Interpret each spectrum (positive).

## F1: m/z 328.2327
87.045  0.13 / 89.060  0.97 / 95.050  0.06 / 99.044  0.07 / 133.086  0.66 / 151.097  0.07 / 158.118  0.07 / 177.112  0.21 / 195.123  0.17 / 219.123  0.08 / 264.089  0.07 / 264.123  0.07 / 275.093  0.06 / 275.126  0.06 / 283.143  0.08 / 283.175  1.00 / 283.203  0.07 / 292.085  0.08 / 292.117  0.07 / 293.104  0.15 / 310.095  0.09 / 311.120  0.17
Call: Ion C14H34NO7+, likely [M+NH4]+ of C14H30O7; structure open. Elutes at 2.2 min.
Assigned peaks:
283.175: C12H27O7+ (loss of C2H7N)
195.123: C8H19O5+
177.112: C8H17O4+
158.118: C8H16NO2+
151.097: C6H15O4+
99.044: C5H7O2+
95.050: C6H7O+
89.060: C4H9O2+
87.045: C4H7O2+

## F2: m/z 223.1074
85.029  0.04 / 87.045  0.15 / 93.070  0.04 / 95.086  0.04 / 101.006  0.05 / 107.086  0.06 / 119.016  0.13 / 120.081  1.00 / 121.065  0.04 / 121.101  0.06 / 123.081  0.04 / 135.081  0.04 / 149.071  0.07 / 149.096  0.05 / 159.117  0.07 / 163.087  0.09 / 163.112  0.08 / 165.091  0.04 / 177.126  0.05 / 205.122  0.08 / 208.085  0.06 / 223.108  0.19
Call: Tentative composition C11H15N2O3+. Elutes at 1.7 min.
Assigned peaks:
223.108: C11H15N2O3+ (precursor)
165.091: C10H13O2+ (loss of CH2N2O)
163.087: C9H11N2O+ (loss of C2H4O2)
149.096: C10H13O+ (loss of CH2N2O2)
149.071: C8H9N2O+ (loss of C3H6O2)
121.065: C8H9O+
120.081: C8H10N+
107.086: C8H11+
95.086: C7H11+
93.070: C7H9+
87.045: C4H7O2+
85.029: C4H5O2+

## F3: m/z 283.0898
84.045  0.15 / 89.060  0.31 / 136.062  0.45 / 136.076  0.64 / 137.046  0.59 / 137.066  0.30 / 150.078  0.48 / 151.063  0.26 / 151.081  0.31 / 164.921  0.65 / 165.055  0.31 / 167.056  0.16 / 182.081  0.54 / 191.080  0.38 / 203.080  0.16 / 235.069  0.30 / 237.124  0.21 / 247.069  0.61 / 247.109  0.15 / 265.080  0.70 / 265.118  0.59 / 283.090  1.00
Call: Ion C10H16N2NaO6+, likely [M+Na]+ of C10H16N2O6; structure open. Likely class: Carboxylic acids and derivatives. This ion alone may not settle the call. Elutes at 0.6 min.
Assigned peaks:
283.090: C10H16N2NaO6+ (precursor)
265.080: C10H14N2NaO5+ (loss of H2O)
235.069: C9H12N2NaO4+ (loss of CH4O2)
203.080: C9H12N2NaO2+ (loss of CH4O4)
191.080: C8H12N2NaO2+ (loss of C2H4O4)
182.081: C9H12NO3+
165.055: C9H9O3+
151.063: C8H9NO2+•
136.076: C8H10NO+
89.060: C4H9O2+
84.045: C4H6NO+

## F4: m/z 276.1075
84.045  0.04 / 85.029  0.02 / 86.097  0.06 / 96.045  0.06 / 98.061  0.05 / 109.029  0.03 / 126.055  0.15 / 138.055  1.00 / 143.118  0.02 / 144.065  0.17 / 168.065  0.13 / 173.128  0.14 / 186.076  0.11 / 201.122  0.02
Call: The ion is C11H18NO7+. Elutes at 1.3 min.
Assigned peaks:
186.076: C8H12NO4+ (loss of C3H6O3)
168.065: C8H10NO3+
144.065: C6H10NO3+
138.055: C7H8NO2+
126.055: C6H8NO2+
98.061: C5H8NO+
96.045: C5H6NO+
86.097: C5H12N+
84.045: C4H6NO+

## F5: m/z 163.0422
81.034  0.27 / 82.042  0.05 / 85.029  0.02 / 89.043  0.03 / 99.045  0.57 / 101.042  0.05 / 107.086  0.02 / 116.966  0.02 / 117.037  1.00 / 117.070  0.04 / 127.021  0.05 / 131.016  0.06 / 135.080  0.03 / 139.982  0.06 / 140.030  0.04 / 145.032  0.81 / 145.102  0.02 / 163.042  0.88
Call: The ion is C6H11O3S+. Elutes at 1.1 min.
Assigned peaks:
163.042: C6H11O3S+ (precursor)
145.032: C6H9O2S+ (loss of H2O)
131.016: C5H7O2S+ (loss of CH4O)
127.021: C6H7OS+ (loss of 2 H2O)
117.037: C5H9OS+ (loss of CH2O2)
101.042: C5H9S+ (loss of CH2O3)
99.045: C5H7O2+ (loss of CH4OS)
81.034: C5H5O+ (loss of CH6O2S)
Candidates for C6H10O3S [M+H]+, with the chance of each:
C[S+]([O-])CCC=CC(=O)O (in silico): 14%
none of these: 86%

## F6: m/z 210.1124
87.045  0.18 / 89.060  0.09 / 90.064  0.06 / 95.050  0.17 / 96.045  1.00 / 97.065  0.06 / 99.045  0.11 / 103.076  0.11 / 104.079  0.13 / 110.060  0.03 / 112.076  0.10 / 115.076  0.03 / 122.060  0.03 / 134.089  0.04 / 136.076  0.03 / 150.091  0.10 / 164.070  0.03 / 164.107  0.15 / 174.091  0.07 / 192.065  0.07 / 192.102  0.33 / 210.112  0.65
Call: Ion C11H16NO3+, likely [M+H]+ of C11H15NO3; structure open. Elutes at 2.7 min.
Assigned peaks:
210.112: C11H16NO3+ (precursor)
192.102: C11H14NO2+ (loss of H2O)
174.091: C11H12NO+ (loss of 2 H2O)
164.107: C10H14NO+ (loss of CH2O2)
150.091: C9H12NO+ (loss of C2H4O2)
112.076: C6H10NO+ (loss of C5H6O2)
103.076: C5H11O2+
99.045: C5H7O2+
97.065: C6H9O+
96.045: C5H6NO+
95.050: C6H7O+
87.045: C4H7O2+

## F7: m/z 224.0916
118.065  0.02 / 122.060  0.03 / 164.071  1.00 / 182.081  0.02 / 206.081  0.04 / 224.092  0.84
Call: The ion is C11H14NO4+. Elutes at 0.9 min.
Assigned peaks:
224.092: C11H14NO4+ (precursor)
164.071: C9H10NO2+ (loss of C2H4O2)

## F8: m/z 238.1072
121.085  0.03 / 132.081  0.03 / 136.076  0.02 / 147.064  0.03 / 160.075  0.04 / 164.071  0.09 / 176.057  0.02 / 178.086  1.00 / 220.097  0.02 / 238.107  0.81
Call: Ion C12H16NO4+, likely [M+H]+ of C12H15NO4; structure open. Elutes at 1.1 min.
Assigned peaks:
238.107: C12H16NO4+ (precursor)
178.086: C10H12NO2+ (loss of C2H4O2)
164.071: C9H10NO2+ (loss of C3H6O2)
160.075: C10H10NO+ (loss of C2H6O3)

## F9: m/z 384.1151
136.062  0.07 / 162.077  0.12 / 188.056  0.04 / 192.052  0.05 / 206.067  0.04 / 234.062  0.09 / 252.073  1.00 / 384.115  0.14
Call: Neutral formula C14H17N5O8 ([M+H]+); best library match S-N6-succinyladenosine, SMILES O=C(O)CC(Nc1ncnc2c1ncn2C1OC(CO)C(O)C1O)C(=O)O. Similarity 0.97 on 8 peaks. Elutes at 2.0 min.
Assigned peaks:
384.115: C14H18N5O8+ (precursor)
252.073: C9H10N5O4+ (piece *n1cnc2c(NC(CC(=O)O)C(=O)O)ncnc21)
192.052: C7H6N5O2+
136.062: C5H6N5+ protonated adenine

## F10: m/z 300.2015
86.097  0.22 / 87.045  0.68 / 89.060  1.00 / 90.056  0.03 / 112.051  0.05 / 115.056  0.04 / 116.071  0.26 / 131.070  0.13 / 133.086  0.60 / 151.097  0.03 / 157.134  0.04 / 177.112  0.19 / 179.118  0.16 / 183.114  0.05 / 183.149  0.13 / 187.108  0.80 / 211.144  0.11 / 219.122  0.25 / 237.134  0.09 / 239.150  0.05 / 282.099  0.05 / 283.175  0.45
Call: The ion is C12H30NO7+. Elutes at 2.1 min.
Assigned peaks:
283.175: C12H27O7+ (loss of NH3)
239.150: C10H23O6+ (loss of C2H7NO)
237.134: C10H21O6+ (loss of C2H9NO)
219.122: C10H19O5+ (loss of C2H11NO2)
131.070: C6H11O3+
89.060: C4H9O2+
87.045: C4H7O2+

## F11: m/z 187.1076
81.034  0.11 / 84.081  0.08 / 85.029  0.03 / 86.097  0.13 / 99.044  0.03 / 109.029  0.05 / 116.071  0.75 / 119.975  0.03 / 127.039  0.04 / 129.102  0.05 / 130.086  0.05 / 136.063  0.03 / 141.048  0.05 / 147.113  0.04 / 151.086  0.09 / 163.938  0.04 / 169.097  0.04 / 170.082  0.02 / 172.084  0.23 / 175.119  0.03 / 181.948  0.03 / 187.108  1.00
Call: The ion is C8H15N2O3+. Elutes at 0.6 min.
Assigned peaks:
187.108: C8H15N2O3+ (precursor)
169.097: C8H13N2O2+ (loss of H2O)
151.086: C8H11N2O+ (loss of 2 H2O)
130.086: C6H12NO2+ (loss of C2H3NO)
129.102: C6H13N2O+ (loss of C2H2O2)
127.039: C6H7O3+ (loss of C2H8N2)
116.071: C5H10NO2+ (loss of C3H5NO)
109.029: C6H5O2+ (loss of C2H10N2O)
86.097: C5H12N+
85.029: C4H5O2+
84.081: C5H10N+
81.034: C5H5O+

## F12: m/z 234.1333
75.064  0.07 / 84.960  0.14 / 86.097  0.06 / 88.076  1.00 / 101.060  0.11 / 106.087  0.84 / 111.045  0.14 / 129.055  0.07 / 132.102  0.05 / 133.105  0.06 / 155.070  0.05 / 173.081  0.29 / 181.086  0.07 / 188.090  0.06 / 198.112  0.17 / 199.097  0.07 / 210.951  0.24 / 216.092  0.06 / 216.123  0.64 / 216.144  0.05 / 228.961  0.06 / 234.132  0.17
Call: Ion C10H20NO5+, likely [M+H]+ of C10H19NO5; structure open. Elutes at 1.7 min.
Assigned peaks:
234.132: C10H20NO5+ (precursor)
216.123: C10H18NO4+ (loss of H2O)
199.097: C10H15O4+ (loss of H2O + NH3)
198.112: C10H16NO3+ (loss of 2 H2O)
181.086: C10H13O3+ (loss of 2 H2O + NH3)
173.081: C8H13O4+ (loss of C2H7NO)
155.070: C8H11O3+ (loss of C2H9NO2)
132.102: C6H14NO2+
129.055: C6H9O3+
111.045: C6H7O2+
106.087: C4H12NO2+
101.060: C5H9O2+
88.076: C4H10NO+
86.097: C5H12N+
Candidates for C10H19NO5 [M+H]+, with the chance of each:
O=C(O)CCCCC(=O)OCCNCCO (in silico): 8%
6-[bis(2-hydroxyethyl)amino]-6-oxohexanoic acid, O=C(O)CCCCC(=O)N(CCO)CCO (in silico): 4%
none of these: 88%

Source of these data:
Source given for the study: environmental samples
Mass spectrometer: Q Exactive
Study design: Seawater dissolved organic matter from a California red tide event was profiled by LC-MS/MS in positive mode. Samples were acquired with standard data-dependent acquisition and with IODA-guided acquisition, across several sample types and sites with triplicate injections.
Material: seawater dissolved organic matter
Method: IODA acquisition, positive mode
Data set: IODA Seawater Metabolomics from California Redtide 2020
Keywords: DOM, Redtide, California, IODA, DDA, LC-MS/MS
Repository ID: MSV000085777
